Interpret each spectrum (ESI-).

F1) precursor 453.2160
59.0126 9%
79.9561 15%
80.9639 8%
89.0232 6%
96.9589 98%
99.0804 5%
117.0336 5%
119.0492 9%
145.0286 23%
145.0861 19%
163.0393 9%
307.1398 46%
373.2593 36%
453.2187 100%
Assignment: No annotation. CE 27.5.

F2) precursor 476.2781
78.9577 7%
140.0108 2%
214.0482 3%
279.2328 100% = C18H31O2-
280.2362 12%
476.2782 8% = precursor
Assignment: Fragments are those of a lysophosphatidylethanolamine. Mass fits LPE 18:2, C23H44NO7P, as [M-H]-. The chain is known only by its carbons and double bonds. CE 27.5.

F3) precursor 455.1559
59.0125 9%
71.0125 4%
89.0232 4%
96.9590 5%
119.0492 61%
131.0703 5%
133.0285 4%
145.0286 6% = C9H5O2-
161.0235 13% = C9H5O3-
163.0392 100% = C9H7O3-
164.0427 6%
293.1247 11% = C12H21O8-
309.1191 21% = C12H21O9-
455.1555 12% = precursor
Assignment: Likely formula C21H28O11 ([M-H]-, ion C21H27O11-). Confidence 0.98. CE 27.5.
Ranked candidates: CCC(O)(C(=O)OCC1OC(Oc2ccc(C=CC(=O)O)cc2)C(O)C(O)C1O)C(C)O as [M-H]- 0.14; CC(CC(O)CC(=O)O)OC1OC(COC(=O)C=Cc2ccc(O)cc2)C(O)C(O)C1O as [M-H]- 0.05; CCC(C)C(=O)OCC1OC(OC(=O)C=Cc2ccc(O)cc2)C(O)C(O)C1O as [M+HCOO]- 0.03; none of these 0.78

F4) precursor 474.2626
78.9578 10%
140.0109 3%
214.0481 4%
277.2173 100% = C18H29O2-
278.2207 13%
474.2625 9% = precursor
Assignment: [M-H]- of LPE 18:3, C23H42NO7P (rule-based lipid annotation). CE 27.5.

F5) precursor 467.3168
353.2486 2% = C24H33O2-
405.3169 5% = C29H41O-
423.3274 40% = C29H43O2-
424.3308 8%
449.3066 8% = C30H41O3-
450.3102 1%
467.3170 100% = precursor
Assignment: Composition C30H43O4-; not identified further. Likely class: Prenol lipids. Confidence 1.00. CE 27.5.

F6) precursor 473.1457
59.0125 15%
117.0336 16%
119.0493 59% = C8H7O-
133.0651 19% = C9H9O-
145.0287 98% = C9H5O2-
147.0443 20% = C9H7O2-
161.0601 42% = C10H9O2-
163.0394 82% = C9H7O3-
177.0551 27% = C10H9O3-
205.0502 65% = C11H9O4-
235.0610 56% = C12H11O5-
265.0719 100% = C13H13O6-
325.0929 13% = C15H17O8-
327.1092 9% = C15H19O8-
Assignment: Likely formula C24H26O10 ([M-H]-, ion C24H25O10-). Confidence 0.99. CE 27.5.

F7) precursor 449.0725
59.0125 5%
151.0027 4%
178.9982 4%
191.0553 11%
214.0267 7%
242.0216 5%
243.0295 4% = C13H7O5-
259.0244 7% = C13H7O6-
270.0169 6%
271.0247 36%
287.0199 21%
316.0223 100% = C15H8O8-•
317.0276 16%
449.0721 61% = precursor
Assignment: Putatively Myricetin-3-O-xyloside (C20H18O12, [M-H]-): O=c1c(OC2OCC(O)C(O)C2O)c(-c2cc(O)c(O)c(O)c2)oc2cc(O)cc(O)c12 Regioisomers cannot be ruled out by MS2. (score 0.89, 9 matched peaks). CE 27.5.

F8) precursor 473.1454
59.0125 16%
71.0126 19%
113.0234 25%
117.0335 24%
119.0492 78%
133.0650 18% = C9H9O-
145.0286 93% = C9H5O2-
147.0441 16%
161.0598 31% = C10H9O2-
163.0392 100% = C9H7O3-
177.0548 20% = C10H9O3-
187.0394 41% = C11H7O3-
205.0501 60% = C11H9O4-
235.0610 18% = C12H11O5-
Assignment: Likely formula C24H26O10 ([M-H]-, ion C24H25O10-). Confidence 0.99. CE 27.5.

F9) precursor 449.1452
59.0125 8%
75.0075 4%
85.0283 10%
93.0334 4%
125.0234 3%
151.0028 14%
161.0235 4%
187.0759 7% = C12H11O2-
191.0555 100% = C7H11O6-
192.0587 4%
257.0818 8% = C15H13O4-
285.0408 5% = C15H9O6-
316.0224 5%
317.0303 3%
Assignment: Likely formula C22H26O10 ([M-H]-, ion C22H25O10-). Confidence 0.96. CE 27.5.

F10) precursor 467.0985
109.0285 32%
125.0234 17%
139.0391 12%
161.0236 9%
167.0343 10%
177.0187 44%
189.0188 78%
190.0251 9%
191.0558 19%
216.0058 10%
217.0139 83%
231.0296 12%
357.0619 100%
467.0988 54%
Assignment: Unassigned. CE 27.5.

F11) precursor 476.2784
78.9578 39%
140.0108 6%
152.9950 5% = C3H6O5P-
171.0058 3%
196.0373 11% = C5H11NO5P-
214.0486 3%
279.2328 100% = C18H31O2-
280.2363 11%
476.2782 35% = precursor
Assignment: Level 3: LPE 18:2 | C23H44NO7P | [M-H]-. CE 27.5.

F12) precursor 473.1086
59.0125 18%
119.0492 62%
123.0442 12% = C7H7O2-
125.0233 8%
129.0182 8%
135.0442 14% = C8H7O2-
147.0291 7% = C5H7O5-
163.0392 100% = C9H7O3-
165.0396 17% = C5H9O6-
167.0342 35% = C8H7O4-
179.0341 11% = C9H7O4-
273.0769 52% = C15H13O5-
274.0807 6%
311.0771 52% = C14H15O8-
Assignment: Composition C23H21O11-; not identified further. Confidence 0.94. CE 27.5.

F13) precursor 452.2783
78.9578 19%
140.0109 5% = C2H7NO4P-
196.0374 10% = C5H11NO5P-
214.0481 2%
255.2328 100% = C16H31O2-
256.2363 11%
452.2784 24% = precursor
Assignment: Lipid: LPE 16:0 (C21H44NO7P, [M-H]-). Branching and the place of the chain on the backbone are not determined. CE 27.5.

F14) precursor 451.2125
220.1461 5%
334.0733 32%
335.0782 4%
351.1124 3%
351.1969 9% = C23H27O3-
377.2127 8% = C25H29O3-
379.2278 15% = C25H31O3-
389.2150 6%
391.1452 5%
405.2059 10% = C26H29O4-
407.2227 100% = C26H31O4-
408.2264 15%
423.2177 3%
451.2127 26% = precursor
Assignment: Composition C27H31O6-; not identified further. Confidence 0.90. CE 27.5.

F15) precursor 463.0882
109.0286 16%
139.0026 12%
151.0027 22%
178.9978 19%
243.0296 15% = C13H7O5-
271.0248 76%
272.0297 15%
273.0415 13%
287.0191 23%
288.0269 15% = C14H8O7-•
299.0195 41%
316.0222 100% = C15H8O8-•
317.0297 91% = C15H9O8-
463.0880 77% = precursor
Assignment: Formula C21H20O12, ion [M-H]-. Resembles Myricitrin (CC1OC(Oc2c(-c3cc(O)c(O)c(O)c3)oc3cc(O)cc(O)c3c2=O)C(O)C(O)C1O) but not peak for peak; possibly an isomer. Compound class: Phenylpropanoids and polyketides > Flavonoids. CE 27.5.

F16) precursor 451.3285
59.0125 2%
61.9871 2%
81.0333 9% = C3H3N3-•
83.0490 26%
96.9591 2%
125.0709 4%
143.0817 2% = C6H11N2O2-
207.1497 4% = C12H19N2O-
224.1764 5% = C12H22N3O-
225.1603 13% = C12H21N2O2-
324.2658 2% = C18H34N3O2-
333.2295 5% = C18H29N4O2-
433.3187 6% = C24H41N4O3-
451.3289 100% = precursor
Assignment: Composition C24H43N4O4-; not identified further. Likely class: Lactams. Confidence 0.98. CE 27.5.

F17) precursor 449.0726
151.0026 6%
178.9979 7%
214.0264 7%
242.0218 5%
243.0297 4% = C13H7O5-
259.0248 5% = C13H7O6-
270.0172 7%
271.0248 36%
272.0284 4%
287.0199 23%
288.0250 4%
316.0223 100% = C15H8O8-•
317.0286 25%
449.0721 61% = precursor
Assignment: C20H18O12, seen as [M-H]-. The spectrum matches Myricetin-3-O-xyloside, O=c1c(OC2OCC(O)C(O)C2O)c(-c2cc(O)c(O)c(O)c2)oc2cc(O)cc(O)c12 (MSI level 2). No standard was run, so an isomer is possible. Class: Phenylpropanoids and polyketides / Flavonoids. CE 27.5.

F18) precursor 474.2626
78.9578 46%
140.0108 7%
152.9949 5% = C3H6O5P-
171.0054 4%
196.0373 13% = C5H11NO5P-
214.0480 4%
277.2171 100% = C18H29O2-
278.2206 12%
474.2623 37% = precursor
Assignment: Lipid: LPE 18:3 (C23H42NO7P, [M-H]-). Double-bond position and branching are not determined. CE 27.5.

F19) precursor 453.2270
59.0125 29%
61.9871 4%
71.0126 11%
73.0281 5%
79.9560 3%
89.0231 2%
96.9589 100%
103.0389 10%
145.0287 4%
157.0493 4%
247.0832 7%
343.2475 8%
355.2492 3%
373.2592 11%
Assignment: Unassigned. CE 27.5.

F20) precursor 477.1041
199.0392 6% = C12H7O3-
227.0344 5% = C13H7O4-
242.0217 13%
243.0296 50% = C13H7O5-
257.0454 13% = C14H9O5-
270.0171 16%
271.0247 48%
285.0405 26% = C15H9O6-
286.0469 8%
299.0199 9%
300.0269 7% = C15H8O7-•
314.0431 50% = C16H10O7-•
315.0495 13%
477.1037 100% = precursor
Assignment: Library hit: Isorhamnetin-3-O-glucoside; C22H22O12; [M-H]-; COc1cc(-c2oc3cc(O)cc(O)c3c(=O)c2OC2OC(CO)C(O)C(O)C2O)ccc1O. Stereochemistry is not determined. CE 27.5.

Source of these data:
Source given for the study: Kadsura longipedunculata
Instrument: Q Exactive
Dataset: Reference metabolome of Kadsura longipedunculata, several tissues, redundant spectra removed
